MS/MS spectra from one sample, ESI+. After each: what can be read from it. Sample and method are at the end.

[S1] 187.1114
Dominant at m/z 129.070 [C10H9+ loss of C3H6O].
Major at m/z 187.111 [C13H15O+ (precursor)].
Minor at m/z 57.070 [C4H9+ loss of C9H6O]	85.028	102.055	102.091	107.049 [C7H7O+ loss of C6H8]	130.073	143.085 [C11H11+ loss of C2H4O]	145.064 [C10H9O+ loss of C3H6]	145.101 [C11H13+ loss of C2H2O]	169.101 [C13H13+ loss of H2O].
Trace at m/z 81.070	117.070	123.080	128.062	131.085	137.059	141.069	154.077	159.080	159.116 [C12H15+ loss of CO].
Annotation?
Composition C13H15O+; not identified further. Estimated probability 0.98. Retention time: 2.8 min.

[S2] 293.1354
Dominant at m/z 275.125 [C14H20NaO4+ loss of H2O].
Major at m/z 293.135 [C14H22NaO5+ (precursor)].
Minor at m/z 115.075 [C6H11O2+ loss of C8H11NaO3]	257.080	276.128.
Trace at m/z 69.071	229.086	231.135	247.130	274.112.
Best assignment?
Likely formula C14H22O5 ([M+Na]+, ion C14H22NaO5+). Estimated probability 0.96. Retention time: 2.9 min.

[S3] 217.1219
Dominant at m/z 157.064 [C11H9O+ loss of C3H8O]	159.080 [C11H11O+ loss of C3H6O]	199.111 [C14H15O+ loss of H2O]	217.122 [C14H17O2+ (precursor)].
Major at m/z 69.070 [C5H9+ loss of C9H8O2]	129.070 [C10H9+ loss of C4H8O2]	131.085 [C10H11+ loss of C4H6O2]	171.116 [C13H15+ loss of CH2O2].
Minor at m/z 55.018 [C3H3O+ loss of C11H14O]	81.070 [C6H9+ loss of C8H8O2]	85.065 [C5H9O+ loss of C9H8O]	91.054 [C7H7+ loss of C7H10O2]	107.049 [C7H7O+ loss of C7H10O]	117.070 [C9H9+ loss of C5H8O2]	119.049 [C8H7O+ loss of C6H10O]	133.065 [C9H9O+ loss of C5H8O]	143.085 [C11H11+ loss of C3H6O2]	157.101 [C12H13+ loss of C2H4O2]	158.068	171.080 [C12H11O+ loss of C2H6O]	175.111 [C12H15O+ loss of C2H2O]	181.101 [C14H13+ loss of 2 H2O].
Identity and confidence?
Composition C14H17O2+; not identified further. Estimated probability 1.00. Retention time: 2.9 min.

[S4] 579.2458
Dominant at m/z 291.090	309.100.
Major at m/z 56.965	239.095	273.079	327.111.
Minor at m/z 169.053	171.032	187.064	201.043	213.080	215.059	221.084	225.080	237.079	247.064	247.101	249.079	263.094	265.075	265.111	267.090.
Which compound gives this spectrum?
Unknown. Retention time: 2.9 min.

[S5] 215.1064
Dominant at m/z 157.064 [C11H9O+ loss of C3H6O].
Major at m/z 215.106 [C14H15O2+ (precursor)].
Minor at m/z 129.070 [C10H9+ loss of C4H6O2]	145.065 [C10H9O+ loss of C4H6O]	158.068	169.101 [C13H13+ loss of CH2O2]	173.096 [C12H13O+ loss of C2H2O]	197.096 [C14H13O+ loss of H2O].
Trace at m/z 71.049 [C4H7O+ loss of C10H8O]	83.049	107.049	131.085	171.080	171.117	172.097	179.085	187.111.
Best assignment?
Composition C14H15O2+; not identified further. Estimated probability 1.00. Retention time: 3.0 min.

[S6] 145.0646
Dominant at m/z 145.065 [C10H9O+ (precursor)].
Major at m/z 117.070 [C9H9+ loss of CO].
Trace at m/z 91.054 [C7H7+ loss of C3H2O]	100.112	103.054 [C8H7+ loss of C2H2O]	105.070	115.054 [C9H7+ loss of CH2O]	118.065	118.073	121.966	122.019	127.054	130.078.
Annotation?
Composition C10H9O+; not identified further. Estimated probability 1.00. May be an in-source fragment of S5. Retention time: 3.0 min.

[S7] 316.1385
Dominant at m/z 183.065 [C9H11O4+ loss of C5H11NO3]	299.112 [C14H19O7+ loss of NH3].
Major at m/z 281.102 [C14H17O6+ loss of H2O + NH3]	283.107.
Minor at m/z 102.091	123.116 [C9H15+ loss of C5H7NO7]	125.060 [C7H9O2+ loss of C7H13NO5]	139.039 [C7H7O3+ loss of C7H15NO4]	151.039 [C8H7O3+ loss of C6H15NO4]	156.138 [C9H18NO+ loss of C5H4O6]	169.049 [C8H9O4+ loss of C6H13NO3]	197.081 [C10H13O4+ loss of C4H9NO3]	205.086 [C12H13O3+ loss of C2H9NO4]	221.081 [C12H13O4+ loss of C2H9NO3]	235.097 [C13H15O4+ loss of CH7NO3]	249.075 [C13H13O5+ loss of CH9NO2]	251.995	267.086 [C13H15O6+ loss of CH7NO]	284.110	299.055	300.115.
Trace at m/z 163.072.
Annotation?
Likely formula C14H18O7 ([M+NH4]+, ion C14H22NO7+). Estimated probability 0.98. Retention time: 3.2 min.

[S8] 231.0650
Dominant at m/z 157.065 [C11H9O+ loss of C2H2O3]	185.059 [C12H9O2+ loss of CH2O2].
Major at m/z 231.064 [C13H11O4+ (precursor)].
Minor at m/z 129.070 [C10H9+ loss of C3H2O4]	135.080	158.068	159.044 [C10H7O2+ loss of C3H4O2]	178.057	186.063	187.075 [C12H11O2+ loss of CO2]	203.070 [C12H11O3+ loss of CO]	226.086.
Trace at m/z 128.062	131.085	135.055	141.070	159.080	169.051	173.059	175.075	213.054	213.102.
Which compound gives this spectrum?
Composition C13H11O4+; not identified further. Estimated probability 1.00. Retention time: 3.4 min.

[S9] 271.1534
Dominant at m/z 169.086 [C9H13O3+ loss of C5H10O2]	181.086 [C10H13O3+ loss of C4H10O2].
Major at m/z 165.088	235.132 [C14H19O3+ loss of 2 H2O]	253.143 [C14H21O4+ loss of H2O].
Minor at m/z 85.065 [C5H9O+ loss of C9H14O4]	113.096 [C7H13O+ loss of C7H10O4]	139.039 [C7H7O3+ loss of C7H16O2]	139.075 [C8H11O2+ loss of C6H12O3]	140.042	149.060 [C9H9O2+ loss of C5H14O3]	153.091 [C9H13O2+ loss of C5H10O3]	163.073	167.070 [C9H11O3+ loss of C5H12O2]	179.070	182.089	193.122 [C12H17O2+ loss of C2H6O3]	195.099	209.115	210.120	212.070	271.153 [C14H23O5+ (precursor)].
Which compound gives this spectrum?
Likely formula C14H22O5 ([M+H]+, ion C14H23O5+). Estimated probability 1.00. Retention time: 3.4 min.

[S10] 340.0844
Dominant at m/z 221.081 [C12H13O4+ loss of C3H5NO2S]	235.042 [C12H11O3S+ loss of C3H7NO3].
Major at m/z 120.011 [C3H6NO2S+]	197.044 [C9H9O5+ loss of C6H9NOS]	220.096 [C12H14NO3+ loss of C3H4O3S]	253.052 [C12H13O4S+ loss of C3H5NO2]	290.102 [C15H16NO5+ loss of H2OS]	340.085 [C15H18NO6S+ (precursor)].
Minor at m/z 69.034 [C4H5O+]	74.006 [C2H4NS+]	84.081 [C5H10N+]	92.016 [C2H6NOS+]	110.060 [C6H8NO+]	111.044 [C6H7O2+]	175.050	180.065 [C9H10NO3+ loss of C6H8O3S]	203.070 [C12H11O3+ loss of C3H7NO3S]	205.086 [C12H13O3+ loss of C3H5NO3S]	222.084	230.048 [C9H12NO4S+ loss of C6H6O2]	244.097 [C14H14NO3+ loss of CH4O3S]	246.112 [C14H16NO3+ loss of CH2O3S].
Best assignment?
Likely formula C15H17NO6S ([M+H]+, ion C15H18NO6S+). Estimated probability 0.76. Retention time: 3.4 min.

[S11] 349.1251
Dominant at m/z 223.096 [C12H15O4+ loss of C4H7NaO3].
Major at m/z 136.062	161.096 [C11H13O+ loss of C5H9NaO6]	163.074 [C10H11O2+ loss of C6H11NaO5]	187.075 [C12H11O2+ loss of C4H11NaO5]	191.070 [C11H11O3+ loss of C5H11NaO4]	205.085 [C12H13O3+ loss of C4H9NaO4]	207.101 [C12H15O3+ loss of C4H7NaO4]	267.122 [C14H19O5+ loss of C2H3NaO2]	289.104 [C14H18NaO5+ loss of C2H4O2]	349.125 [C16H22NaO7+ (precursor)].
Minor at m/z 97.040	135.080 [C9H11O+]	147.080 [C10H11O+]	155.034 [C7H7O4+ loss of C9H15NaO3]	173.059 [C11H9O2+ loss of C5H13NaO5]	177.090 [C11H13O2+ loss of C5H9NaO5]	181.085 [C10H13O3+ loss of C6H9NaO4]	201.088 [C11H14NaO2+ loss of C5H8O5]	245.078 [C12H14NaO4+ loss of C4H8O3]	245.114 [C13H18NaO3+ loss of C3H4O4]	249.112 [C14H17O4+ loss of C2H5NaO3].
Annotation?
Likely formula C16H22O7 ([M+Na]+, ion C16H22NaO7+). Estimated probability 0.99. Retention time: 3.5 min.

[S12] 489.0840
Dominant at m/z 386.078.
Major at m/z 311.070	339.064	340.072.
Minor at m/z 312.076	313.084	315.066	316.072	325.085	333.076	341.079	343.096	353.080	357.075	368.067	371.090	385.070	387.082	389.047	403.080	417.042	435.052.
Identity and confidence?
Unassigned. Retention time: 3.5 min.

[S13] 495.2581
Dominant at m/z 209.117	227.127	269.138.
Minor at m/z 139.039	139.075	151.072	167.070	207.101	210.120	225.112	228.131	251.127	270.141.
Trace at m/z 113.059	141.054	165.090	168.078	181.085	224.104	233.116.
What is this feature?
Unknown. Retention time: 3.6 min.

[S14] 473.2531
Dominant at m/z 437.231 [C27H33O5+ loss of 2 H2O].
Major at m/z 323.163 [C21H23O3+ loss of C6H14O4]	419.220 [C27H31O4+ loss of 3 H2O]	455.241 [C27H35O6+ loss of H2O]	473.252 [C27H37O7+ (precursor)].
Minor at m/z 121.065 [C8H9O+]	123.080 [C8H11O+]	135.080 [C9H11O+]	137.059 [C8H9O2+]	139.072	147.080 [C10H11O+]	173.096 [C12H13O+]	187.075 [C12H11O2+]	189.091 [C12H13O2+]	213.127 [C15H17O+]	341.174 [C21H25O4+ loss of C6H12O3]	349.178	369.170 [C22H25O5+ loss of C5H12O2]	401.210 [C27H29O3+ loss of H8O4]	420.223	438.234	456.246.
Annotation?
Composition C27H37O7+; not identified further. Estimated probability 0.95. Retention time: 3.8 min.

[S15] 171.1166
Dominant at m/z 171.116 [C13H15+ (precursor)].
Major at m/z 129.070 [C10H9+ loss of C3H6]	143.085 [C11H11+ loss of C2H4].
Minor at m/z 72.044	83.085 [C6H11+ loss of C7H4]	89.071	148.018	148.977	156.093 [C12H12+•].
Trace at m/z 55.054 [C4H7+ loss of C9H8]	69.070 [C5H9+ loss of C8H6]	79.054 [C6H7+ loss of C7H8]	91.054 [C7H7+ loss of C6H8]	93.070 [C7H9+ loss of C6H6]	109.101	111.044	125.060	125.096	128.062 [C10H8+•]	142.077	153.070	153.090.
What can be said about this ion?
Composition C13H15+; not identified further. Estimated probability 0.99. Retention time: 3.8 min.

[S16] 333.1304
Dominant at m/z 273.109 [C14H18NaO4+ loss of C2H4O2].
Minor at m/z 163.073 [C8H12NaO2+ loss of C8H10O4]	274.113	333.130 [C16H22NaO6+ (precursor)].
Trace at m/z 213.125	229.120	245.114	257.081	270.042	288.052	293.058.
Which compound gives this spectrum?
Likely formula C16H22O6 ([M+Na]+, ion C16H22NaO6+). Estimated probability 0.99. Retention time: 3.9 min.
Chance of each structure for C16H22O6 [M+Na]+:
CCCCC(C=CC1OC(=O)C=CC1OC(C)=O)OC(C)=O: 0.19
CC(=O)OC1C=CCCCC(C)OC(=O)C=CC(O)C2OC12 (in silico): 0.03
none of these: 0.78

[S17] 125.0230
Dominant at m/z 79.018 [C5H3O+ loss of CH2O2]	97.028 [C5H5O2+ loss of CO]	125.023 [C6H5O3+ (precursor)].
Minor at m/z 69.033 [C4H5O+ loss of C2O2].
Trace at m/z 51.023	53.039	79.054	80.021	81.033	83.049	96.044	97.065	98.032	107.049	107.085.
Best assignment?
Composition C6H5O3+; not identified further. Estimated probability 0.99. Retention time: 4.0 min.

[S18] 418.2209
Dominant at m/z 218.081 [C12H12NO3+]	236.091 [C12H14NO4+ loss of C11H18O2].
Major at m/z 83.049 [C5H7O+]	120.081 [C8H10N+]	130.065 [C9H8N+]	176.070 [C10H10NO2+].
Minor at m/z 81.070 [C6H9+]	91.054 [C7H7+]	95.085 [C7H11+]	105.070 [C8H9+]	107.049 [C7H7O+]	146.096 [C10H12N+]	147.116 [C11H15+]	166.086 [C9H12NO2+]	172.075 [C11H10NO+]	190.086 [C11H12NO2+]	219.084	237.095	362.104	363.112	382.201 [C23H28NO4+ loss of 2 H2O]	400.212 [C23H30NO5+ loss of H2O].
Which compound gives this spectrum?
Composition C23H32NO6+; not identified further. Estimated probability 1.00. Retention time: 4.0 min.

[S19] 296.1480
Dominant at m/z 219.101 [C13H15O3+ loss of C2H7NO2]	237.112 [C13H17O4+ loss of C2H5NO].
Major at m/z 139.039 [C7H7O3+ loss of C8H15NO2]	195.101 [C11H15O3+ loss of C4H7NO2]	205.085 [C12H13O3+ loss of C3H9NO2]	251.091 [C13H15O5+ loss of C2H7N].
Minor at m/z 81.070 [C6H9+]	83.049 [C5H7O+]	95.085 [C7H11+]	119.085 [C9H11+ loss of C6H11NO5]	120.081	141.054 [C7H9O3+ loss of C8H13NO2]	143.085 [C11H11+ loss of C4H11NO5]	157.101 [C12H13+ loss of C3H9NO5]	159.080 [C11H11O+ loss of C4H11NO4]	160.088	181.085 [C10H13O3+ loss of C5H9NO2]	187.075 [C12H11O2+ loss of C3H11NO3]	191.106 [C12H15O2+ loss of C3H7NO3]	233.081 [C13H13O4+ loss of C2H9NO]	234.124	259.090.
What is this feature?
Composition C15H22NO5+; not identified further. Estimated probability 0.99. Retention time: 4.0 min.

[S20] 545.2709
Dominant at m/z 545.271 [C28H42NaO9+ (precursor)].
Major at m/z 275.125 [C14H20NaO4+]	509.250	527.261 [C28H40NaO8+ loss of H2O].
Minor at m/z 257.114 [C14H18NaO3+]	293.135 [C14H22NaO5+]	309.018	327.029	483.270 [C27H40NaO6+ loss of CH2O3]	491.239	510.253	528.264.
Trace at m/z 83.049 [C5H7O+]	276.128	283.039	297.019	315.029	316.137	346.148	465.260 [C27H38NaO5+ loss of CH4O4]	499.264	503.298.
What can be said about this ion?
Likely formula C28H42O9 ([M+Na]+, ion C28H42NaO9+). Estimated probability 0.96. Retention time: 4.0 min.

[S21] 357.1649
Dominant at m/z 168.102 [C9H14NO2+ loss of C7H11NO5]	227.139 [C11H19N2O3+ loss of C5H6O4].
Major at m/z 181.133 [C10H17N2O+ loss of C6H8O6]	228.146.
Minor at m/z 55.054 [C4H7+]	72.081 [C4H10N+]	83.073	95.049 [C6H7O+]	105.070 [C8H9+]	111.068	127.086 [C6H11N2O+]	144.080 [C10H10N+]	165.088	166.086 [C9H12NO2+ loss of C7H13NO5]	169.105	177.088	195.099	212.091 [C10H14NO4+ loss of C6H11NO3]	311.160 [C15H23N2O5+ loss of CH2O2]	313.175 [C15H25N2O5+ loss of CO2].
Trace at m/z 81.070 [C6H9+]	133.064 [C9H9O+].
What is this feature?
Tentative composition C16H25N2O7+. Estimated probability 0.63. Retention time: 4.1 min.

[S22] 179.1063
Dominant at m/z 121.065 [C8H9O+ loss of C3H6O].
Major at m/z 81.033 [C5H5O+ loss of C6H10O].
Minor at m/z 91.054 [C7H7+ loss of C4H8O2]	93.070 [C7H9+ loss of C4H6O2]	97.028 [C5H5O2+ loss of C6H10]	103.054 [C8H7+ loss of C3H8O2]	120.044	122.068.
Trace at m/z 55.018	57.070	79.054	95.049	105.070	119.049	119.085 [C9H11+ loss of C2H4O2]	124.039	133.101	135.080	138.091	157.057	161.096	179.106 [C11H15O2+ (precursor)].
Annotation?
Composition C11H15O2+; not identified further. Estimated probability 1.00. Retention time: 4.1 min.

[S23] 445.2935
Dominant at m/z 427.283 [C27H39O4+ loss of H2O].
Major at m/z 445.294 [C27H41O5+ (precursor)].
Minor at m/z 95.085 [C7H11+]	107.049	107.085 [C8H11+]	109.065 [C7H9O+]	121.065 [C8H9O+]	123.080 [C8H11O+]	137.096 [C9H13O+]	165.091 [C10H13O2+]	179.106 [C11H15O2+]	229.158 [C16H21O+]	267.174 [C19H23O+ loss of C8H18O4]	285.184 [C19H25O2+ loss of C8H16O3]	295.205	313.216	331.226	390.070	391.262 [C27H35O2+ loss of 3 H2O]	409.273 [C27H37O3+ loss of 2 H2O]	426.271	428.287.
Identity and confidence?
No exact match. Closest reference: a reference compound, C=C1CCC2(OC1)OC1CC3C4CC=C5CC(O)CC(OC6OCC(O)C(O)C6O)C5(C)C4CCC3(C)C1(O)C2C ([M+H]+ 577.3371), shifted by -132.0423 (-C5H8O4). So [M+H]+ of C27H40O5. The link is tentative. Retention time: 4.2 min.

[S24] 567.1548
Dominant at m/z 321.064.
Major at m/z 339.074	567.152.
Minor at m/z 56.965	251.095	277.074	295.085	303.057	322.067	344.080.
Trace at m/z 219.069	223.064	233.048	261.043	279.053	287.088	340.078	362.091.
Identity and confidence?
No confident match or formula. Retention time: 4.3 min.

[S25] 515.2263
Dominant at m/z 251.127 [C14H19O4+].
Major at m/z 139.039 [C7H7O3+]	203.106 [C13H15O2+].
Minor at m/z 83.049 [C5H7O+]	144.093	205.122 [C13H17O2+]	233.117 [C14H17O3+]	247.096 [C14H15O4+]	252.131	265.107 [C14H17O5+].
Trace at m/z 139.075	145.101 [C11H13+]	173.096	174.104	177.091	190.099	201.091	204.109	219.101	412.118.
Best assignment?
Composition C28H35O9+; not identified further. Estimated probability 0.93. Retention time: 4.3 min.

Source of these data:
Sample origin: Alternaria
Mass spectrometer: Q Exactive
Extract: ethyl acetate
Material: fungal culture extract
Time: 3 weeks
Method: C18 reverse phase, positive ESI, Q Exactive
Project: Chemical and Genetic Fungal Diversity
MassIVE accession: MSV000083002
